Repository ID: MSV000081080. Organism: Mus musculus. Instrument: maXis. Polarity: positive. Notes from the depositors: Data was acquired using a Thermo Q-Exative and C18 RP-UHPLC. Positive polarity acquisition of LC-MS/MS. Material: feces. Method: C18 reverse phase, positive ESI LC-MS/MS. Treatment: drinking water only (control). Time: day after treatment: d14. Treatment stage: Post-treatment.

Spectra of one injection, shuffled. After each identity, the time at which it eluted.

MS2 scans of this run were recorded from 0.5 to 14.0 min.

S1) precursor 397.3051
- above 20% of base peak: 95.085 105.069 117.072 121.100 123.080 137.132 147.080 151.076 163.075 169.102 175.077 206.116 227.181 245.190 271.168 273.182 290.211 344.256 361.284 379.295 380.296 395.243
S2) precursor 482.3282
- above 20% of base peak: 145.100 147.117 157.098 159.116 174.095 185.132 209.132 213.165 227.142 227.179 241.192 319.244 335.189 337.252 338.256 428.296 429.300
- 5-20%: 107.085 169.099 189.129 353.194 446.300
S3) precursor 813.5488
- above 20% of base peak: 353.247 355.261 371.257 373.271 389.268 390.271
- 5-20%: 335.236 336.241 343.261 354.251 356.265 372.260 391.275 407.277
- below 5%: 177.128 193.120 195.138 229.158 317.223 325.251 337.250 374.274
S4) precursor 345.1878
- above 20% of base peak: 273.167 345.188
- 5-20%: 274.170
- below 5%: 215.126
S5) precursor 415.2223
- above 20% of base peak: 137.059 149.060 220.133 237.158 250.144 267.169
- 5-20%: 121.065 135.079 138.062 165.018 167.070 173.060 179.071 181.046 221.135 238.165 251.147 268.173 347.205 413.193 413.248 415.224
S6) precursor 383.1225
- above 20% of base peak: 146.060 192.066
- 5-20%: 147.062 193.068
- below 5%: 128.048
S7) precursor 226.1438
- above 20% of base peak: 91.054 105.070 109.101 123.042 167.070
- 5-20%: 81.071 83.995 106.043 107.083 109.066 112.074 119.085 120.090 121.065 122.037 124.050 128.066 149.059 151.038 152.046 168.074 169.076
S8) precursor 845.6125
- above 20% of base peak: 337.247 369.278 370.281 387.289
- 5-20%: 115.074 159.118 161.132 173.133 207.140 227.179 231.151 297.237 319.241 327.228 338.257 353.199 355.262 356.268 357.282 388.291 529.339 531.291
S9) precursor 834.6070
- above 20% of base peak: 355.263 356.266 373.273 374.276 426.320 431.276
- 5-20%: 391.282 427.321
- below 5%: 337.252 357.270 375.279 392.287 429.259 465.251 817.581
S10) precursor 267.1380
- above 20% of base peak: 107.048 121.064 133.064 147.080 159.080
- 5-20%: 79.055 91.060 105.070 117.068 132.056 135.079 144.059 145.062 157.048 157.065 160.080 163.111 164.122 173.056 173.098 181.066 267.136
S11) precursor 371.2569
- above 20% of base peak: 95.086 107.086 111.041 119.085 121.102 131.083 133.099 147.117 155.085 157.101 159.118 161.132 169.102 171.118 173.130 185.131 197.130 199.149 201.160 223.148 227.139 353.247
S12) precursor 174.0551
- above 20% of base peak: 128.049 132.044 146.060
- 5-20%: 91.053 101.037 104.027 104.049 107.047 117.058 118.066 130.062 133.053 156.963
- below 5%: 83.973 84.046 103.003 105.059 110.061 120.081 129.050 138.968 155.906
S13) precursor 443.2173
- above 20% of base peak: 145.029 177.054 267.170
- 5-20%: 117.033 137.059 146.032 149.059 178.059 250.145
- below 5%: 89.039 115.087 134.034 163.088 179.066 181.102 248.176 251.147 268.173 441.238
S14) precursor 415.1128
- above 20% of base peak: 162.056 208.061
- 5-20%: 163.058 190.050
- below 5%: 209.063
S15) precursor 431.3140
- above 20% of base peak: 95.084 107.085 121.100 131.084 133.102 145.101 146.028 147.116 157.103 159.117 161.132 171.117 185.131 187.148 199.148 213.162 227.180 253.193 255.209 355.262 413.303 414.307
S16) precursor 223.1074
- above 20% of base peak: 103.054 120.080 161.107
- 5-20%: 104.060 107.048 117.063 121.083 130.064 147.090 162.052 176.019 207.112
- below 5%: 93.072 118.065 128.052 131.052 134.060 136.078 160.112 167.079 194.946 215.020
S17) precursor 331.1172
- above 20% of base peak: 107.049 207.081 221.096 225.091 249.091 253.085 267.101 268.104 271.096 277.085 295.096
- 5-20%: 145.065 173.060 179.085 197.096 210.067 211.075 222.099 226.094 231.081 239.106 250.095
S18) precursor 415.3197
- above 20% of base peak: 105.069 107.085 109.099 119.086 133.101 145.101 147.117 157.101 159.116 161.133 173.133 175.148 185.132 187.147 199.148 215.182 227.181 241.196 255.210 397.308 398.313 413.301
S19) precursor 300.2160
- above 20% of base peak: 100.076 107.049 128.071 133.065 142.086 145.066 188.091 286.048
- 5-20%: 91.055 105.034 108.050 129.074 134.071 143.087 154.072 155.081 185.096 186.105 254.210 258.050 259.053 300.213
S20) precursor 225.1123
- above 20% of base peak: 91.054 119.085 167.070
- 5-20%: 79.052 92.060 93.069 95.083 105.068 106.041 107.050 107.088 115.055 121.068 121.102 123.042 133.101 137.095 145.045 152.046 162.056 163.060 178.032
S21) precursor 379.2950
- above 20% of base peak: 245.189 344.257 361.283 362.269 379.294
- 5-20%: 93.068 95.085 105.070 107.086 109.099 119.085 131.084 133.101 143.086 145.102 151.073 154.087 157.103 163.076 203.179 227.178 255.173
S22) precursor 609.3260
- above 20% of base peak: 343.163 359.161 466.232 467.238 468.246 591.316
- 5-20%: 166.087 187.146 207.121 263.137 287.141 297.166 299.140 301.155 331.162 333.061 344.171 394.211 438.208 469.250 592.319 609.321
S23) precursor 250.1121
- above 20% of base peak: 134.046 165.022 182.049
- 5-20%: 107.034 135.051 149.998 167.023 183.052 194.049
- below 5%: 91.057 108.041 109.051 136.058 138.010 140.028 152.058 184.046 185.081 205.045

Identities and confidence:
S1 (397.3051): Ion formula probably C22H41N2O4+. (p = 0.87). Retention 3.9 min.
Fragment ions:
- 379.295 C22H39N2O3+ (H2O lost)
- 361.284 C22H37N2O2+ (2 H2O lost)
- 344.256 C22H34NO2+ (2 H2O + NH3 lost)
- 273.182 C13H25N2O4+ (C9H16 lost)
- 206.116 C12H16NO2+ (C10H25NO2 lost)
- 169.102 C13H13+
- 163.075 C10H11O2+
- 151.076 C9H11O2+
- 147.080 C10H11O+
- 137.132 C10H17+
- 123.080 C8H11O+
- 121.100 C9H13+
- 105.069 C8H9+
- 95.085 C7H11+
S2 (482.3282): C27H48NO4S+; most likely C27H47NO4S as [M+H]+. No structure assigned. Class: Steroids and steroid derivatives. Retention 5.5 min.
Chance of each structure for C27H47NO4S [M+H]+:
- CSCCNC(=O)CCC(C)C1CCC2C3C(O)CC4CC(O)CCC4(C)C3CC(O)C12C, p=0.52
- CSCCNC(=O)CCC(C)C1CCC2C3C(O)C(O)C4CC(O)CCC4(C)C3CCC12C, p=0.09
- other, p=0.39
Fragment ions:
- 428.296 C27H42NOS+ (3 H2O lost)
- 337.252 C24H33O+ (C3H15NO3S lost)
- 227.179 C17H23+
- 227.142 C16H19O+
- 213.165 C16H21+
- 209.132 C16H17+
- 189.129 C10H21OS+
- 185.132 C14H17+
- 174.095 C8H16NOS+
- 159.116 C12H15+
- 147.117 C11H15+
- 107.085 C8H11+
S3 (813.5488): Composition C48H77O10+; not identified further. Class: Steroids and steroid derivatives. (p = 1.00). Retention 5.2 min.
Fragment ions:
- 407.277 C24H39O5+
- 389.268 C24H37O4+
- 373.271 C24H37O3+
- 371.257 C24H35O3+
- 355.261 C24H35O2+
- 353.247 C24H33O2+
- 343.261 C23H35O2+
- 335.236 C24H31O+
- 325.251 C23H33O+
S4 (345.1878): C15H30NaO7+; most likely C15H30O7 as [M+Na]+. No structure assigned. (p = 0.98). Retention 3.8 min.
Chance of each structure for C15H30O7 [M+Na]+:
- CC(O)COC(C)COC(C)COC(C)COCCC(=O)O, p=0.22
- CC(O)COC(C)COC(C)COC(C)COC(C)C(=O)O (in silico), p=0.12
- CCCCOCCOCCOCCOCCOCCC(=O)O, p=0.07
- other, p=0.59
Fragment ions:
- 345.188 precursor
- 273.167 C12H26NaO5+ (C3H4O2 lost)
S5 (415.2223): C23H31N2O5+; most likely C23H30N2O5 as [M+H]+. No structure assigned. Class: Phenols. (p = 0.95). Retention 3.8 min.
Chance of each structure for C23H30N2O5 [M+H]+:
- COc1cc(CCC(=O)NCCCCNC(=O)CCc2ccc(O)cc2)ccc1O (in silico), p=0.20
- other, p=0.80
Fragment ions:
- 415.224 precursor
- 267.169 C14H23N2O3+ (C9H8O2 lost)
- 250.144 C14H20NO3+ (C9H11NO2 lost)
- 237.158 C13H21N2O2+ (C10H10O3 lost)
- 220.133 C13H18NO2+ (C10H13NO3 lost)
- 179.071 C10H11O3+
- 173.060 C11H9O2+
- 167.070 C9H11O3+
- 165.018 C8H5O4+
- 149.060 C9H9O2+
- 137.059 C8H9O2+
- 135.079 C9H11O+
- 121.065 C8H9O+
S6 (383.1225): Composition C20H19N2O6+; not identified further. Retention 2.5 min.
Fragment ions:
- 192.066 C10H10NO3+ (C10H9NO3 lost)
- 146.060 C9H8NO+
S7 (226.1438): Composition C12H20NO3+; not identified further. Retention 3.1 min.
Fragment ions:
- 167.070 C9H11O3+ (C3H9N lost)
- 149.059 C9H9O2+ (C3H11NO lost)
- 121.065 C8H9O+ (C4H11NO2 lost)
- 119.085 C9H11+ (C3H9NO3 lost)
- 109.101 C8H13+ (C4H7NO3 lost)
- 105.070 C8H9+ (C4H11NO3 lost)
- 91.054 C7H7+ (C5H13NO3 lost)
- 81.071 C6H9+ (C6H11NO3 lost)
S8 (845.6125): Composition C50H85O10+; not identified further. Class: Steroids and steroid derivatives. (p = 0.99). Retention 5.6 min.
Chance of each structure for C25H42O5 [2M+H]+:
- Cholic Acid, Methyl Ester, COC(=O)CCC(C)C1CCC2C3C(O)CC4CC(O)CCC4(C)C3CC(O)C12C, p=0.30
- COC(=O)CCC(C)C1CC(O)C2C3C(O)CC4CC(O)CCC4(C)C3CCC12C, p=0.04
- COC(=O)CCC(C)C1CCC2C3CCC4(O)CC(O)CCC4(C)C3CC(O)C12C, p=0.03
- other, p=0.63
Fragment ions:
- 529.339 C28H49O9+
- 387.289 C25H39O3+
- 369.278 C25H37O2+
- 355.262 C24H35O2+
- 319.241 C24H31+
- 227.179 C17H23+
- 173.133 C13H17+
- 161.132 C12H17+
- 159.118 C12H15+
S9 (834.6070): Composition C48H84NO10+; not identified further. Class: Steroids and steroid derivatives. (p = 0.97). Retention 5.3 min.
Fragment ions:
- 431.276 C33H35+
- 426.320 C24H44NO5+
- 391.282 C24H39O4+
- 373.273 C24H37O3+
- 355.263 C24H35O2+
S10 (267.1380): Composition C18H19O2+; not identified further. Retention 4.0 min.
Chance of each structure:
- Enterodiol, OCC(Cc1cccc(O)c1)C(CO)Cc1cccc(O)c1 as [M+H-2H2O]+, p=0.21
- Dienestrol, CC=C(C(=CC)c1ccc(O)cc1)c1ccc(O)cc1 as [M+H]+, p=0.09
- 4b,5,6,10b,11,12-hexahydrochrysene-2,8-diol, Oc1ccc2c(c1)CCC1c3ccc(O)cc3CCC21 as [M+H]+, p=0.07
- Oc1ccc2c(c1)CCC1(C2)Cc2ccc(O)cc2C1 as [M+H]+, p=0.06
- Oc1ccc2c(c1)CC1(CC2)Cc2ccc(O)cc2C1 as [M+H]+, p=0.04
- other, p=0.53
Fragment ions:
- 267.136 precursor
- 181.066 C13H9O+ (C5H10O lost)
- 163.111 C11H15O+ (C7H4O lost)
- 159.080 C11H11O+ (C7H8O lost)
- 157.065 C11H9O+ (C7H10O lost)
- 147.080 C10H11O+ (C8H8O lost)
- 133.064 C9H9O+ (C9H10O lost)
- 132.056 C9H8O+•
- 121.064 C8H9O+ (C10H10O lost)
- 107.048 C7H7O+ (C11H12O lost)
- 105.070 C8H9+ (C10H10O2 lost)
- 79.055 C6H7+ (C12H12O2 lost)
S11 (371.2569): Composition C24H35O3+; not identified further. Class: Steroids and steroid derivatives. (p = 1.00). Retention 4.3 min.
Fragment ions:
- 353.247 C24H33O2+ (H2O lost)
- 223.148 C17H19+ (C7H16O3 lost)
- 199.149 C15H19+ (C9H16O3 lost)
- 185.131 C14H17+ (C10H18O3 lost)
- 169.102 C13H13+
- 161.132 C12H17+
- 159.118 C12H15+
- 157.101 C12H13+
- 155.085 C12H11+
- 147.117 C11H15+
- 121.102 C9H13+
- 119.085 C9H11+
- 107.086 C8H11+
- 95.086 C7H11+
S12 (174.0551): Composition C10H8NO2+; not identified further. Class: Indoles and derivatives. (p = 1.00). Retention 2.5 min.
Chance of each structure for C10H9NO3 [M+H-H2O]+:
- (2-oxo-2,3-dihydro-1H-indol-3-yl)acetic acid, O=C(O)CC1C(O)=Nc2ccccc21, p=0.30
- other, p=0.70
Fragment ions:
- 146.060 C9H8NO+ (CO lost)
- 132.044 C8H6NO+ (C2H2O lost)
- 128.049 C9H6N+ (CH2O2 lost)
- 118.066 C8H8N+ (C2O2 lost)
- 117.058 C8H7N+•
- 104.049 C7H6N+ (C3H2O2 lost)
- 91.053 C7H7+ (C3HNO2 lost)
S13 (443.2173): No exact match. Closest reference: Diferuloyl putrescine, COc1cc(C=CC(=O)NCCCCNC(=O)C=Cc2ccc(O)c(OC)c2)ccc1O ([M+H]+ 441.2020), shifted by +2.0157 (+H2). 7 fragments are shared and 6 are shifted. Ion C24H31N2O6+, neutral C24H30N2O6. The formula is firmer than the structure. Retention 3.9 min.
Fragment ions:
- 267.170 C14H23N2O3+ (C10H8O3 lost)
- 250.145 C14H20NO3+ (C10H11NO3 lost)
- 179.066 C5H11N2O5+
- 177.054 C10H9O3+
- 149.059 C9H9O2+
- 145.029 C9H5O2+
- 117.033 C8H5O+
- 115.087 C5H11N2O+
S14 (415.1128): Composition C20H19N2O8+; not identified further. Retention 1.5 min.
Chance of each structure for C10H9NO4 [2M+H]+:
- 2-(6-hydroxy-2-oxo-1,3-dihydroindol-3-yl)acetic acid, O=C(O)CC1C(=O)Nc2cc(O)ccc21, p=0.29
- 2-(5-hydroxy-2-oxo-1,3-dihydroindol-3-yl)acetic acid, O=C(O)CC1C(=O)Nc2ccc(O)cc21 (in silico), p=0.07
- 2-(7-hydroxy-2-oxo-1,3-dihydroindol-3-yl)acetic acid, O=C(O)CC1C(=O)Nc2c(O)cccc21, p=0.03
- 8-hydroxy-2-oxo-3,4-dihydro-1H-quinoline-4-carboxylic acid, O=C1CC(C(=O)O)c2cccc(O)c2N1, p=0.03
- other, p=0.58
Fragment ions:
- 208.061 C10H10NO4+
- 190.050 C10H8NO3+
- 162.056 C9H8NO2+
S15 (431.3140): Composition C27H43O4+; not identified further. (p = 1.00). Retention 4.8 min.
Fragment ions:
- 413.303 C27H41O3+ (H2O lost)
- 355.262 C24H35O2+ (C3H8O2 lost)
- 255.209 C19H27+ (C8H16O4 lost)
- 253.193 C19H25+ (C8H18O4 lost)
- 227.180 C17H23+
- 213.162 C16H21+
- 199.148 C15H19+
- 187.148 C14H19+
- 185.131 C14H17+
- 171.117 C13H15+
- 161.132 C12H17+
- 159.117 C12H15+
- 147.116 C11H15+
- 145.101 C11H13+
- 133.102 C10H13+
- 107.085 C8H11+
S16 (223.1074): C11H15N2O3+; most likely C11H14N2O3 as [M+H]+. No structure assigned. Class: Carboxylic acids and derivatives. Retention 0.9 min.
Fragment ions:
- 161.107 C10H13N2+ (CH2O3 lost)
- 134.060 C8H8NO+ (C3H7NO2 lost)
- 130.064 C9H8N+ (C2H7NO3 lost)
- 120.080 C8H10N+ (C3H5NO3 lost)
- 118.065 C8H8N+ (C3H7NO3 lost)
- 107.048 C7H7O+ (C4H8N2O2 lost)
- 103.054 C8H7+ (C3H8N2O3 lost)
S17 (331.1172): C18H19O6+; most likely C18H18O6 as [M+H]+. No structure assigned. (p = 1.00). Retention 3.7 min.
Fragment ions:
- 295.096 C18H15O4+ (2 H2O lost)
- 277.085 C18H13O3+ (3 H2O lost)
- 271.096 C16H15O4+ (C2H4O2 lost)
- 267.101 C17H15O3+ (CH2O2 + H2O lost)
- 253.085 C16H13O3+ (C2H6O3 lost)
- 249.091 C17H13O2+ (CH6O4 lost)
- 239.106 C16H15O2+ (C2H4O4 lost)
- 231.081 C17H11O+ (CH8O5 lost)
- 225.091 C15H13O2+ (C3H6O4 lost)
- 221.096 C16H13O+ (C2H6O5 lost)
- 211.075 C14H11O2+ (C4H8O4 lost)
- 210.067 C14H10O2+•
- 207.081 C15H11O+ (C3H8O5 lost)
- 197.096 C14H13O+ (C4H6O5 lost)
- 179.085 C14H11+ (C4H8O6 lost)
- 173.060 C11H9O2+ (C7H10O4 lost)
- 145.065 C10H9O+ (C8H10O5 lost)
- 107.049 C7H7O+
S18 (415.3197): Composition C27H43O3+; not identified further. Class: Steroids and steroid derivatives. Retention 5.3 min.
Fragment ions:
- 397.308 C27H41O2+ (H2O lost)
- 255.210 C19H27+ (C8H16O3 lost)
- 241.196 C18H25+ (C9H18O3 lost)
- 227.181 C17H23+ (C10H20O3 lost)
- 199.148 C15H19+
- 187.147 C14H19+
- 185.132 C14H17+
- 175.148 C13H19+
- 173.133 C13H17+
- 161.133 C12H17+
- 159.116 C12H15+
- 157.101 C12H13+
- 147.117 C11H15+
- 145.101 C11H13+
- 133.101 C10H13+
- 119.086 C9H11+
- 107.085 C8H11+
- 105.069 C8H9+
S19 (300.2160): C16H30NO4+; most likely C16H29NO4 as [M+H]+. No structure assigned. Retention 4.6 min.
Fragment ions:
- 254.210 C15H28NO2+ (CH2O2 lost)
- 188.091 C8H14NO4+ (C8H16 lost)
- 186.105 C13H14O+•
- 145.066 C10H9O+ (C6H21NO3 lost)
- 142.086 C7H12NO2+ (C9H18O2 lost)
- 133.065 C9H9O+ (C7H21NO3 lost)
- 128.071 C6H10NO2+ (C10H20O2 lost)
- 107.049 C7H7O+ (C9H23NO3 lost)
- 105.034 C7H5O+ (C9H25NO3 lost)
- 100.076 C5H10NO+
- 91.055 C7H7+
S20 (225.1123): Composition C12H17O4+; not identified further. (p = 0.91). Retention 3.0 min.
Fragment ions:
- 167.070 C9H11O3+ (C3H6O lost)
- 137.095 C9H13O+ (C3H4O3 lost)
- 133.101 C10H13+ (C2H4O4 lost)
- 121.102 C9H13+ (C3H4O4 lost)
- 119.085 C9H11+ (C3H6O4 lost)
- 115.055 C9H7+ (C3H10O4 lost)
- 107.050 C7H7O+ (C5H10O3 lost)
- 93.069 C7H9+ (C5H8O4 lost)
- 91.054 C7H7+ (C5H10O4 lost)
S21 (379.2950): Composition C22H39N2O3+; not identified further. Retention 4.8 min.
Fragment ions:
- 379.294 precursor
- 362.269 C22H36NO3+ (NH3 lost)
- 361.283 C22H37N2O2+ (H2O lost)
- 344.257 C22H34NO2+ (H2O + NH3 lost)
- 245.189 C17H25O+ (C5H14N2O2 lost)
- 203.179 C15H23+ (C7H16N2O3 lost)
- 163.076 C10H11O2+
- 145.102 C11H13+
- 143.086 C11H11+
- 133.101 C10H13+
- 119.085 C9H11+
- 107.086 C8H11+
- 105.070 C8H9+
- 95.085 C7H11+
S22 (609.3260): C33H45N4O7+; most likely C33H44N4O7 as [M+H]+. No structure assigned. Class: Tetrapyrroles and derivatives. (p = 0.95). Retention 3.9 min.
Fragment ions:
- 609.321 precursor
- 591.316 C33H43N4O6+ (H2O lost)
- 468.246 C26H34N3O5+ (C7H11NO2 lost)
- 467.238 C26H33N3O5+•
- 466.232 C26H32N3O5+ (C7H13NO2 lost)
- 394.211 C23H28N3O3+
- 359.161 C19H23N2O5+
- 344.171 C16H26NO7+
- 333.061 C17H9N4O4+
- 331.162 C13H23N4O6+
- 301.155 C17H21N2O3+
- 299.140 C17H19N2O3+
- 297.166 C11H25N2O7+
- 263.137 C14H19N2O3+
- 166.087 C9H12NO2+
S23 (250.1121): C11H16N5S+; most likely C11H15N5S as [M+H]+. No structure assigned. Class: Imidazopyrimidines. Retention 4.5 min.
Chance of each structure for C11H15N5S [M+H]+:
- N-(3-methylbut-2-enyl)-2-methylsulfanyl-7H-purin-6-amine, CSc1nc(NCC=C(C)C)c2[nH]cnc2n1, p=0.34
- other, p=0.66
Fragment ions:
- 194.049 C7H8N5S+ (C4H8 lost)
- 182.049 C6H8N5S+ (C5H8 lost)
- 165.022 C6H5N4S+ (C5H11N lost)
- 134.046 C5H4N5+ (C6H12S lost)
- 107.034 C4H3N4+ (C7H13NS lost)
